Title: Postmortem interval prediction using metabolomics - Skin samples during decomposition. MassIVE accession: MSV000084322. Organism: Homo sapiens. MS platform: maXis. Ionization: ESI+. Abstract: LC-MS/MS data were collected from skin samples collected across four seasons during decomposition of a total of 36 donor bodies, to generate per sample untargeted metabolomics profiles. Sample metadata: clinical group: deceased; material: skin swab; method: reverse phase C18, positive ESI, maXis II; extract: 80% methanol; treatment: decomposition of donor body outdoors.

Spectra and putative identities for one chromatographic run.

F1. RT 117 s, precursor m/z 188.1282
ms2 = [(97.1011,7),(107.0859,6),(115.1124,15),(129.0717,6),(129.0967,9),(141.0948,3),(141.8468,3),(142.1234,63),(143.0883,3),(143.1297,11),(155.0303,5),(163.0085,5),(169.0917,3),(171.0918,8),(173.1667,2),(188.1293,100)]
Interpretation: Fragments: 142.1234 C8H16NO+, 115.1124 C7H15O+. Ion C9H18NO3+, likely [M+H]+ of C9H17NO3; structure open.

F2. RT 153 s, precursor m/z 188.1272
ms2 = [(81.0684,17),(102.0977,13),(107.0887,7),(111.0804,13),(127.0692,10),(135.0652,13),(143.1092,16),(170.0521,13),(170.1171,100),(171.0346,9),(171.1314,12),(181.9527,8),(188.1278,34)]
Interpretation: Peaks explained: 170.1171 C9H16NO2+, 111.0804 C7H11O+, 81.0684 C6H9+. Ion C9H18NO3+, likely [M+H]+ of C9H17NO3; structure open.
Possible structures for C9H17NO3 [M+H]+ (probability): 8-amino-7-oxononanoic acid, CC(N)C(=O)CCCCCC(=O)O: 0.17; not listed: 0.83

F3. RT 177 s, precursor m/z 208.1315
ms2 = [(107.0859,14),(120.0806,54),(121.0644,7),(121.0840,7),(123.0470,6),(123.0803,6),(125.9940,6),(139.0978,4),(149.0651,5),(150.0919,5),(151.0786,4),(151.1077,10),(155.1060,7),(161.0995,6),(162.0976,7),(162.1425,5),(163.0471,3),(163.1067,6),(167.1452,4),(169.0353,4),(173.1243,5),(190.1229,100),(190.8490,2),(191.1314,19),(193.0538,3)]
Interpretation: Main product ions: 190.1229 C12H16NO+, 155.1060 C9H15O2+, 123.0803 C8H11O+, 121.0644 C8H9O+, 120.0806 C8H10N+, 107.0859 C8H11+. The ion is C12H18NO2+.

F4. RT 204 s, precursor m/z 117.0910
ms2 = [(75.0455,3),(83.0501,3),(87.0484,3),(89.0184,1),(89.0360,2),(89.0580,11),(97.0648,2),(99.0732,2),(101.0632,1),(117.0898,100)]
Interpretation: Fragments: 89.0580 C4H9O2+, 83.0501 C5H7O+, 75.0455 C3H7O2+. Ion C6H13O2+, likely [M+H]+ of C6H12O2; structure open.
Possible structures for C6H12O2 [M+H]+ (probability): hexanoate, CCCCCC(=O)O: 0.37; 4-Methylvaleric acid, CC(C)CCC(=O)O: 0.07; 2-Methylvaleric Acid, CCCC(C)C(=O)O: 0.04; 2,2-dimethylbutyric acid, CCC(C)(C)C(=O)O: 0.03; 2-ethylbutyric acid, CCC(CC)C(=O)O: 0.03; not listed: 0.46

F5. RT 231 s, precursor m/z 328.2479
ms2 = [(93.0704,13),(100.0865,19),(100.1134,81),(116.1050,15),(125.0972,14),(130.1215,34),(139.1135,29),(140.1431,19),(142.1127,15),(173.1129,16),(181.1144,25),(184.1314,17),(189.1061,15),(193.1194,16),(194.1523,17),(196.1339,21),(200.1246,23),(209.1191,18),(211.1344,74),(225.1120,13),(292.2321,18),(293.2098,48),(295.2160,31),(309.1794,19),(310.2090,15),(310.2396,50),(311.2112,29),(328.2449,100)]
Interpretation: Best ion formula, uncertain: C18H34NO4+.
Possible structures for C18H33NO4 [M+H]+ (probability): Curvularide E, CCC1CC(C)C(C(C)(O)C=CC(=O)NC(CO)C(C)CC)O1: 0.05; curvularide B, CCC(O)CC(C)C1OC1(C)C=CC(=O)NC(CO)C(C)CC: 0.04; CCN(CC)CCOC(=O)C(CC1CCCO1)CC1CCCO1: 0.04; not listed: 0.87

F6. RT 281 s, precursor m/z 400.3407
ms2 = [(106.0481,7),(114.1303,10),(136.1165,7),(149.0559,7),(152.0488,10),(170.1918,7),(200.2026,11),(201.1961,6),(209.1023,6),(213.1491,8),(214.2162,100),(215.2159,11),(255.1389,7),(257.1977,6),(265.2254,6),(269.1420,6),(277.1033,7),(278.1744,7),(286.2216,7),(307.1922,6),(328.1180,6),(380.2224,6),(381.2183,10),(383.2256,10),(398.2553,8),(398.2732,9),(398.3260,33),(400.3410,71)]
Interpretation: Peaks explained: 214.2162 C13H28NO+, 213.1491 C12H21O3+, 200.2026 C12H26NO+, 170.1918 C11H24N+. The ion is C23H46NO4+.

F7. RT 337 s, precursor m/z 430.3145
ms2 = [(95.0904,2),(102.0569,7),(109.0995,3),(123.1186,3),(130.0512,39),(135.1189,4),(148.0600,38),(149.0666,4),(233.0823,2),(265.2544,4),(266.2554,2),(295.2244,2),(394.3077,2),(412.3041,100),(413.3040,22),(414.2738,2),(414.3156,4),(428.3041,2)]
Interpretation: Main product ions: 412.3041 C23H42NO5+, 148.0600 C5H10NO4+, 130.0512 C5H8NO3+. Ion C23H44NO6+, likely [M+H]+ of C23H43NO6; structure open. Class: Carboxylic acids and derivatives.
Possible structures for C23H43NO6 [M+H]+ (probability): 2-(12-hydroxyoctadecanoylamino)pentanedioic acid, CCCCCCC(O)CCCCCCCCCCC(=O)NC(CCC(=O)O)C(=O)O: 0.30; 3-hydroxyoctadecanoyl glutamic acid, CCCCCCCCCCCCCCCC(O)CC(=O)NC(CCC(=O)O)C(=O)O (in silico): 0.09; not listed: 0.61

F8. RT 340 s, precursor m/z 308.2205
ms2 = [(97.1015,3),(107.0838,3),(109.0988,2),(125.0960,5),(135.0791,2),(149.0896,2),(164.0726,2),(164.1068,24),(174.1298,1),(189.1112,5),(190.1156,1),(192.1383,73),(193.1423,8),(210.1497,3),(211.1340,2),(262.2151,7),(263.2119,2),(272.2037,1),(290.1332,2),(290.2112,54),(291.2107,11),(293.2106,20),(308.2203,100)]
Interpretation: Main product ions: 290.2112 C18H28NO2+, 192.1383 C12H18NO+, 164.1068 C10H14NO+. Ion C18H30NO3+, likely [M+H]+ of C18H29NO3; structure open.
Possible structures for C18H29NO3 [M+H]+ (probability): CCCCCc1ccc(C(=O)CCCCCCCC(=O)O)[nH]1 (in silico): 0.15; not listed: 0.85

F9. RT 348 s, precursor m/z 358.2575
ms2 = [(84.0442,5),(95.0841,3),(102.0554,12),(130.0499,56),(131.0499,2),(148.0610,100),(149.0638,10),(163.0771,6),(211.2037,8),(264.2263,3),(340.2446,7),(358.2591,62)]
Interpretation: Peaks explained: 148.0610 C5H10NO4+, 130.0499 C5H8NO3+, 102.0554 C4H8NO2+. C19H35NO5, [M+H]+, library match (level 2). SMILES CCCCCCCCCCCCCC(=O)NC(CCC(=O)O)C(=O)O Chain, branch and double-bond positions are not determined.

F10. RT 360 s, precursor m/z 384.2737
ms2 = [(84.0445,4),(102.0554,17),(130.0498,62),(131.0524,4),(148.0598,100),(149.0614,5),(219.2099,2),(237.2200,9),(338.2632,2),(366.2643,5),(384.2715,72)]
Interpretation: Assigned ions: 148.0598 C5H10NO4+, 130.0498 C5H8NO3+, 102.0554 C4H8NO2+. [M+H]+ of FA 16:1 amide of glutamic acid, C21H37NO5; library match, given at the level the spectrum supports.

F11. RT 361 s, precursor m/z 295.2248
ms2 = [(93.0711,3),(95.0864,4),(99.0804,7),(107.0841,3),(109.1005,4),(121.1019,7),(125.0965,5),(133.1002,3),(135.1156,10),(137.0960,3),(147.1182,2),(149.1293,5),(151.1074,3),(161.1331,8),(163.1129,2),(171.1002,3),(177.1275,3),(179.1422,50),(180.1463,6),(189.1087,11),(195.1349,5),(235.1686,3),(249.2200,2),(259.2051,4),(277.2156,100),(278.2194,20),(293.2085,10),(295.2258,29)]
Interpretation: Peaks explained: 277.2156 C18H29O2+, 179.1422 C12H19O+, 161.1331 C12H17+, 135.1156 C10H15+, 121.1019 C9H13+, 99.0804 C6H11O+. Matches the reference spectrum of FA 18:3;O: C18H30O3, ion [M+H]+.

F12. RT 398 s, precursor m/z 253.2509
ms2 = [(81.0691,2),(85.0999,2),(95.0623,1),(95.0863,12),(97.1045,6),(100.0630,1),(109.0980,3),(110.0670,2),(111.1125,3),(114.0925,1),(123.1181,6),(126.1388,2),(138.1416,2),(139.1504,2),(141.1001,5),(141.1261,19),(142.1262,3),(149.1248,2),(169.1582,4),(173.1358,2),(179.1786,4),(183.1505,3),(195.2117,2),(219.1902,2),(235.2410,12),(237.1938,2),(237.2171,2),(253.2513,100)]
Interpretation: Fragments: 235.2410 C17H31+, 141.1261 C9H17O+, 123.1181 C9H15+, 95.0863 C7H11+. Best ion formula, uncertain: C17H33O+.

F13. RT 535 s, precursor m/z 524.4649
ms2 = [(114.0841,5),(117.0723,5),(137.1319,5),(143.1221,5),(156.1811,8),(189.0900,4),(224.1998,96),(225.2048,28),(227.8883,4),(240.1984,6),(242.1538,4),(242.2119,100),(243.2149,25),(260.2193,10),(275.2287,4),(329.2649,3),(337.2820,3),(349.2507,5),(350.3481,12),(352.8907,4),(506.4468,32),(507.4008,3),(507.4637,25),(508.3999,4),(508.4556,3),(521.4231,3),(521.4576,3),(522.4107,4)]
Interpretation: The ion is C32H62NO4+.
